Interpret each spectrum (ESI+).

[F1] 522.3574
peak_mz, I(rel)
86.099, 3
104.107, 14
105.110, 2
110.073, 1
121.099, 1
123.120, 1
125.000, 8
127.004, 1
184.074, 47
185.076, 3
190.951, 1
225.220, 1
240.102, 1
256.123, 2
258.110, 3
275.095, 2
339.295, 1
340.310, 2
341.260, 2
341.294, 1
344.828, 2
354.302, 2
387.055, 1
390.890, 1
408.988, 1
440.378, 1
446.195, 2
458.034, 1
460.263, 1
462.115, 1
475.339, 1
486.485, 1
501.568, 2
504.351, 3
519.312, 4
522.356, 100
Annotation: Lipid: LPC 18:1 (C26H52NO7P, [M+H]+). Double-bond position and branching are not determined. It comes off at 6.4 min.

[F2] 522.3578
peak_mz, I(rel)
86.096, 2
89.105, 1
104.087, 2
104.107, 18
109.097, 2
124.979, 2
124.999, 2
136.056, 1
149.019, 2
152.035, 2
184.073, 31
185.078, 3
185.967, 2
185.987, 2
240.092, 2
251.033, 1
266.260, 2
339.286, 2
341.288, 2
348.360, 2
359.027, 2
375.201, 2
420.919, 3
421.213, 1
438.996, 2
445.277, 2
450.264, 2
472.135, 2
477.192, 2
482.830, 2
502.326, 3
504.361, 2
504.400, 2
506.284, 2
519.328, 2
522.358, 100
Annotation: Fragments are those of a lysophosphatidylcholine. Mass fits LPC 18:1, C26H52NO7P, as [M+H]+. The chain is known only by its carbons and double bonds. It comes off at 6.4 min.

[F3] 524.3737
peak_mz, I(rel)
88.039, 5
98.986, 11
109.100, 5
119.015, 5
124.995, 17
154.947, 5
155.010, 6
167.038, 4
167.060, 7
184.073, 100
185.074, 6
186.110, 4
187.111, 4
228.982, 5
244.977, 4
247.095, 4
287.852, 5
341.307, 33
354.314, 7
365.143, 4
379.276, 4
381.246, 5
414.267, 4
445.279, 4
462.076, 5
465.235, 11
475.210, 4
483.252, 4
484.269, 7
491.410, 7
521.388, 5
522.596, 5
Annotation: Composition C26H55NO7P+; not identified further. Class: Glycerophospholipids. (p = 0.98). It comes off at 6.8 min.

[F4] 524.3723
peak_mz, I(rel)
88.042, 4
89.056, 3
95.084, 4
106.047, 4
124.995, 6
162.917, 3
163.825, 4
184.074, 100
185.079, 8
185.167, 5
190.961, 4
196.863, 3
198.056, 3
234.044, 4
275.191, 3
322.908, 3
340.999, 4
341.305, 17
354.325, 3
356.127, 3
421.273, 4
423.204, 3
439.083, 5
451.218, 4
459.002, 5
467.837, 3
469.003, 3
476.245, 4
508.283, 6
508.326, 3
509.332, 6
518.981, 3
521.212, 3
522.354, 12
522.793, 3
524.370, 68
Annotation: Composition C26H55NO7P+; not identified further. (p = 0.99). It comes off at 6.8 min.

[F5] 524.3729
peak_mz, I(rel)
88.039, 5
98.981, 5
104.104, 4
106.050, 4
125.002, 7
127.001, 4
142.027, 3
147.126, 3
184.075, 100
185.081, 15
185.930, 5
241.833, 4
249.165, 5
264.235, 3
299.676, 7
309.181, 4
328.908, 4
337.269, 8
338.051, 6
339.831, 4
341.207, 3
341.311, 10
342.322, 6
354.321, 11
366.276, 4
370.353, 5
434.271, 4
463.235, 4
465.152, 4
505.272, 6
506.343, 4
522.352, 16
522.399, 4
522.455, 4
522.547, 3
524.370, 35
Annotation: Composition C26H55NO7P+; not identified further. Class: Glycerophospholipids. (p = 0.98). It comes off at 6.8 min.

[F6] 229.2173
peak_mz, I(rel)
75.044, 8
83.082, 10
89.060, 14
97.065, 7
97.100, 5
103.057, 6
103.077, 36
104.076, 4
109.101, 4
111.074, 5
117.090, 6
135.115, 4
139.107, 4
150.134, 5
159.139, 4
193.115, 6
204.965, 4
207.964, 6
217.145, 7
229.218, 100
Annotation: Likely formula C14H28O2 ([M+H]+, ion C14H29O2+). (p = 0.92). It comes off at 6.8 min.
Ranked candidates for C14H28O2 [M+H]+: Methyl tridecanoate, CCCCCCCCCCCCC(=O)OC (0.29); Ethyl dodecanoate, CCCCCCCCCCCC(=O)OCC (0.09); Dodecyl acetate, CCCCCCCCCCCCOC(C)=O (0.07); not listed (0.55)

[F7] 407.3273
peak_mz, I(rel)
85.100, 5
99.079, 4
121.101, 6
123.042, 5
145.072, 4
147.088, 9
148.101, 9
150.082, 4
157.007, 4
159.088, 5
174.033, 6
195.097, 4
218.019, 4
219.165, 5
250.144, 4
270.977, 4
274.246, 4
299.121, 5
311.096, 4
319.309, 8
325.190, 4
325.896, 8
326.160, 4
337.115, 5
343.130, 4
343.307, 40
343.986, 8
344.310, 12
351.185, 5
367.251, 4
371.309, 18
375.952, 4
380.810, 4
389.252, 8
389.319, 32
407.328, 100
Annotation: Best ion formula, uncertain: C24H43N2O3+. (p = 0.53). It comes off at 6.8 min.

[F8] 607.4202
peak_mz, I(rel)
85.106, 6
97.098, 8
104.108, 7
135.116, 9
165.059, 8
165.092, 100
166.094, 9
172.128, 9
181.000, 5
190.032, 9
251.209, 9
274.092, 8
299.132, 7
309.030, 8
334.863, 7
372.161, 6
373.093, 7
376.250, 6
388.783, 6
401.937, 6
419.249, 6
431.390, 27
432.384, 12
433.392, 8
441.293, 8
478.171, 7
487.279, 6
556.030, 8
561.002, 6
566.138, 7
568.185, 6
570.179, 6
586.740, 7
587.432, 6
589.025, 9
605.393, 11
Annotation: Composition C35H59O8+; not identified further. (p = 0.95). It comes off at 6.9 min.

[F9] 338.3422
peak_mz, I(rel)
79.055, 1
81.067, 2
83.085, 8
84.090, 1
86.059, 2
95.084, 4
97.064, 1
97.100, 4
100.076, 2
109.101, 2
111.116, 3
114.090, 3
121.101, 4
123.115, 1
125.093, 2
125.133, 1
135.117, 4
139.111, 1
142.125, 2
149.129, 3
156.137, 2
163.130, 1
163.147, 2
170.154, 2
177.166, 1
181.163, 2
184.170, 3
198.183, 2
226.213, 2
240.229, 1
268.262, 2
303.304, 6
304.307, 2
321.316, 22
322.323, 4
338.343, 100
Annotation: Likely formula C22H43NO ([M+H]+, ion C22H44NO+). Class: Fatty Acyls. (p = 0.96). It comes off at 8.3 min.

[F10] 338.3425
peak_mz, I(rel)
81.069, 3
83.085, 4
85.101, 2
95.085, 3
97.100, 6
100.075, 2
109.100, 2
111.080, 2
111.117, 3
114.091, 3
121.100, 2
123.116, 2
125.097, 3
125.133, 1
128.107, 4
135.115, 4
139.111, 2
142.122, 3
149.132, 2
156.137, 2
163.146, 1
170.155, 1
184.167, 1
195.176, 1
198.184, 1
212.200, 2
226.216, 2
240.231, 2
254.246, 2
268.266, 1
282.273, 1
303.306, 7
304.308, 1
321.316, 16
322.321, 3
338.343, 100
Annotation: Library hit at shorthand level: FA 22:1 amide | C22H43NO | [M+H]+. It comes off at 8.3 min.

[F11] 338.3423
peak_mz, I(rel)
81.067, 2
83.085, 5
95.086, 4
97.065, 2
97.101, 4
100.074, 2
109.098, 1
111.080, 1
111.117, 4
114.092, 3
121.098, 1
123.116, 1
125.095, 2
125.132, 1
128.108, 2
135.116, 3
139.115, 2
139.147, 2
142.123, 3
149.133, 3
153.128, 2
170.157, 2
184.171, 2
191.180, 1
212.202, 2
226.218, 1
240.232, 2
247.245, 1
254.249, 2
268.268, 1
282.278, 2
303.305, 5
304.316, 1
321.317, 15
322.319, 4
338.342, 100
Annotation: C22H43NO, seen as [M+H]+: FA 22:1 amide. The chain is known only by its carbons and double bonds. It comes off at 8.3 min.

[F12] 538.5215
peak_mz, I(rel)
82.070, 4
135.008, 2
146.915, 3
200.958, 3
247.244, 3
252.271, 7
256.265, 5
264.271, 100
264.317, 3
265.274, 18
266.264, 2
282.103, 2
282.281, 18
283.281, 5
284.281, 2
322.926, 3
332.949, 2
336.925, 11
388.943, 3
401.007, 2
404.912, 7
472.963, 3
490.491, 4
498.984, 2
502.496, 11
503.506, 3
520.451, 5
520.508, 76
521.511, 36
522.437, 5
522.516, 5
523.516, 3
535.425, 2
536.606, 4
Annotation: Head-group and chain ions give ceramide: Cer 18:1;O2/16:0, C34H67NO3, [M+H]+. Double-bond positions are not determined. It comes off at 9.7 min.

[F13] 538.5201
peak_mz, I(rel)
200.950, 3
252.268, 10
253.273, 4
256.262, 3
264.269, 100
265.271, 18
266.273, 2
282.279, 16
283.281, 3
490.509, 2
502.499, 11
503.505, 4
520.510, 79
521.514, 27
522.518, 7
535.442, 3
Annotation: Fragments are those of a ceramide. Mass fits Cer 18:1;O2/16:0, C34H67NO3, as [M+H]+. Double-bond positions are not determined. It comes off at 9.8 min.

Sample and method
Organism or sample type: Homo sapiens
Mass spectrometer: impact
Preparation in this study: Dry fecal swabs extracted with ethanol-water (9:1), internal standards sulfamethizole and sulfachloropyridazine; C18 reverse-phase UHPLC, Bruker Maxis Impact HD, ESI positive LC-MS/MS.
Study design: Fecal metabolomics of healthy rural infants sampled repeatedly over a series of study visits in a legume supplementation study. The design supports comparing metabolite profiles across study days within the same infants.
Run details: method: C18 reverse phase, ESI positive, Maxis Impact HD; material: feces; clinical group: healthy; extract: ethanol-water (9:1); time: day 0
Data set: Malawi Legume Study
